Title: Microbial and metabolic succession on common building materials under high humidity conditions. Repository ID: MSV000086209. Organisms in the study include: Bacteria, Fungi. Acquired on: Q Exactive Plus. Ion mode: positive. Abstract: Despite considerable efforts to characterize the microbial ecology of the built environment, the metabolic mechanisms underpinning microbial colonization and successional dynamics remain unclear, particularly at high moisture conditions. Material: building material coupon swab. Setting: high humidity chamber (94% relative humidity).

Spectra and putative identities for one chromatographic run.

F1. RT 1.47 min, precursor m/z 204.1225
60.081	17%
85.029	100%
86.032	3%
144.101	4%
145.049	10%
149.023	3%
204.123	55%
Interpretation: [M]+, C9H18NO4, CC(=O)OC(CC(=O)O)C[N+](C)(C)C, Acetylcarnitine [level 2] Shorthand CAR 2:0.
Assigned peaks: 204.123 C9H18NO4+ (precursor); 145.049 C6H9O4+ from *CC(CC(=O)O)OC(C)=O; 144.101 C7H14NO2+ (C2H4O2 lost); 85.029 C4H5O2+ acylcarnitine marker; 60.081 C3H10N+ protonated trimethylamine

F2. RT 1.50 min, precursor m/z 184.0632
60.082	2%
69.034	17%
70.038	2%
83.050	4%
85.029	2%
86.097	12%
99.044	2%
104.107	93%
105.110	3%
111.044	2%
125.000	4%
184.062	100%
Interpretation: No confident match or formula.

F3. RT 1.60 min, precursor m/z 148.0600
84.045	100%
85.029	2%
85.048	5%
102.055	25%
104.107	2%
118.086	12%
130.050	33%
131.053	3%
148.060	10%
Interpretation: Putatively glutamic acid (C5H9NO4, [M+H]+): C(=O)(O)CCC(N)C(=O)O. Compound class: Organic acids and derivatives > Carboxylic acids and derivatives.
Assigned peaks: 148.060 C5H10NO4+ (precursor); 130.050 C5H8NO3+ (H2O lost); 102.055 C4H8NO2+ (CH2O2 lost); 85.029 C4H5O2+ (CH5NO2 lost); 84.045 C4H6NO+ (CH2O2 + H2O lost)

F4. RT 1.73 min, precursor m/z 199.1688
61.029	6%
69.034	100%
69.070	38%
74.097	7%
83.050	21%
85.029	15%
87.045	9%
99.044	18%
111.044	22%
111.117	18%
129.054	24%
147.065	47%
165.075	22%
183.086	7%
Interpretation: The ion is C12H23O2+. Confidence 0.91.
Assigned peaks: 111.117 C8H15+ (C4H8O2 lost); 99.044 C5H7O2+; 87.045 C4H7O2+; 85.029 C4H5O2+; 83.050 C5H7O+; 69.070 C5H9+; 69.034 C4H5O+; 61.029 C2H5O2+

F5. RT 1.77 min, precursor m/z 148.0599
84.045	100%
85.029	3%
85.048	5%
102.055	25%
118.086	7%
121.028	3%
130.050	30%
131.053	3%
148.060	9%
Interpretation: [M+H]+, C5H9NO4, NC(CCC(=O)O)C(=O)O, glutamic acid [level 2].
Assigned peaks: 148.060 C5H10NO4+ (precursor); 130.050 C5H8NO3+ (H2O lost); 102.055 C4H8NO2+ (CH2O2 lost); 85.029 C4H5O2+ (CH5NO2 lost); 84.045 C4H6NO+ (CH2O2 + H2O lost)

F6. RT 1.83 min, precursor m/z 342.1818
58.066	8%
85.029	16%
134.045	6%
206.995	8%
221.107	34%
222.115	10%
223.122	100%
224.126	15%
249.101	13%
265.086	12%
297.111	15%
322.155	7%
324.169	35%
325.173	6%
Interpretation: Likely formula C19H23N3O3 ([M+H]+, ion C19H24N3O3+). Confidence 0.91.
Assigned peaks: 324.169 C19H22N3O2+ (H2O lost); 249.101 C16H13N2O+ (C3H11NO2 lost); 223.122 C15H15N2+; 222.115 C15H14N2+•; 221.107 C15H13N2+; 85.029 C4H5O2+; 58.066 C3H8N+

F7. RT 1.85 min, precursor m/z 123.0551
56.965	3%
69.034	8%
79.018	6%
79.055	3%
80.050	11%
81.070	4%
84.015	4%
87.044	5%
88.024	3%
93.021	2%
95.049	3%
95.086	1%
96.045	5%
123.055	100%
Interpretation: Likely formula C6H6N2O ([M+H]+, ion C6H7N2O+). Confidence 0.91.
Candidates for C6H6N2O [M+H]+, with the chance of each: Nicotinamide, NC(=O)c1cccnc1 (0.39); Isonicotinamide, NC(=O)c1ccncc1 (0.06); something else (0.55)
Assigned peaks: 123.055 C6H7N2O+ (precursor); 96.045 C5H6NO+ (HCN lost); 93.021 C5H3NO+•; 80.050 C5H6N+ (HNCO lost); 79.018 C5H3O+ (CH4N2 lost); 69.034 C4H5O+ (C2H2N2 lost)

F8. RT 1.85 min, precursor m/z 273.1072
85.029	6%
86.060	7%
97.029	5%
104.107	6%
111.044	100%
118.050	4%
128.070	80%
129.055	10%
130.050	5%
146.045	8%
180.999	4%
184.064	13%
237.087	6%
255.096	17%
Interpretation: Likely formula C11H16N2O6 ([M+H]+, ion C11H17N2O6+). Likely class: Carboxylic acids and derivatives. Confidence 0.74.
Assigned peaks: 255.096 C11H15N2O5+ (H2O lost); 237.087 C11H13N2O4+ (2 H2O lost); 184.064 C11H8N2O+•; 146.045 C5H8NO4+; 130.050 C5H8NO3+; 129.055 C6H9O3+; 128.070 C6H10NO2+; 118.050 C4H8NO3+; 111.044 C6H7O2+; 104.107 C5H14NO+; 97.029 C5H5O2+; 86.060 C4H8NO+; 85.029 C4H5O2+

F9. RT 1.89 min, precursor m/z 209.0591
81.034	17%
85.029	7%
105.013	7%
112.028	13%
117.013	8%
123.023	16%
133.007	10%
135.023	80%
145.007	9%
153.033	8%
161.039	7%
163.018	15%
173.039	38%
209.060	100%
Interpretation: Formula only (level 4): ion C14H9O2+; adduct uncertain.

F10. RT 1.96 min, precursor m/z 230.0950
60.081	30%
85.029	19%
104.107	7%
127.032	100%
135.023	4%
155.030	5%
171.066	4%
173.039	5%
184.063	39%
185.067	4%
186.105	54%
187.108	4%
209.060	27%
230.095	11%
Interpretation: The ion is C9H16N3O2S+. Confidence 1.00.
Assigned peaks: 230.095 C9H16N3O2S+ (precursor); 186.105 C8H16N3S+ (CO2 lost); 135.023 C3H7N2O2S+ (C6H9N lost); 127.032 C5H7N2S+; 104.107 C5H14NO+; 85.029 C4H5O2+; 60.081 C3H10N+

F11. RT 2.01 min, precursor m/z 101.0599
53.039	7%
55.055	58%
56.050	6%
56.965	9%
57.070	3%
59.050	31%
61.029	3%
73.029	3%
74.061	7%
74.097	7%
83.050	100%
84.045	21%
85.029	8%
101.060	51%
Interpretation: Likely formula C5H8O2 ([M+H]+, ion C5H9O2+). Confidence 0.98.
Candidates for C5H8O2 [M+H]+, with the chance of each: Acetylacetone, CC(=O)CC(C)=O (0.35); 4-Oxopentanal, CC(=O)CCC=O (0.10); Glutaraldehyde, O=CCCCC=O (0.09); something else (0.46)
Assigned peaks: 101.060 C5H9O2+ (precursor); 85.029 C4H5O2+ (CH4 lost); 83.050 C5H7O+ (H2O lost); 59.050 C3H7O+ (C2H2O lost); 55.055 C4H7+ (CH2O2 lost); 53.039 C4H5+ (CH4O2 lost)

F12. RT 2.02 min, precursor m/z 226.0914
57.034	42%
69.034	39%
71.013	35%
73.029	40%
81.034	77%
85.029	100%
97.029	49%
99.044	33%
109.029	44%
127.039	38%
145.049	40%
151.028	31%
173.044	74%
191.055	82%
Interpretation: Likely formula C7H12O7 ([M+NH4]+, ion C7H16NO7+). Confidence 1.00.
Candidates for C7H12O7 [M+NH4]+, with the chance of each: [(2R,3R,4S,5R)-2,3,4,5-tetrahydroxy-6-oxohexyl] formate, O=COCC(O)C(O)C(O)C(O)C=O (0.13); something else (0.87)
Assigned peaks: 191.055 C7H11O6+ (H2O + NH3 lost); 173.044 C7H9O5+ (2 H2O + NH3 lost); 145.049 C6H9O4+ (CH7NO3 lost); 127.039 C6H7O3+ (CH9NO4 lost); 109.029 C6H5O2+; 99.044 C5H7O2+; 97.029 C5H5O2+; 85.029 C4H5O2+; 81.034 C5H5O+; 73.029 C3H5O2+; 71.013 C3H3O2+; 69.034 C4H5O+; 57.034 C3H5O+
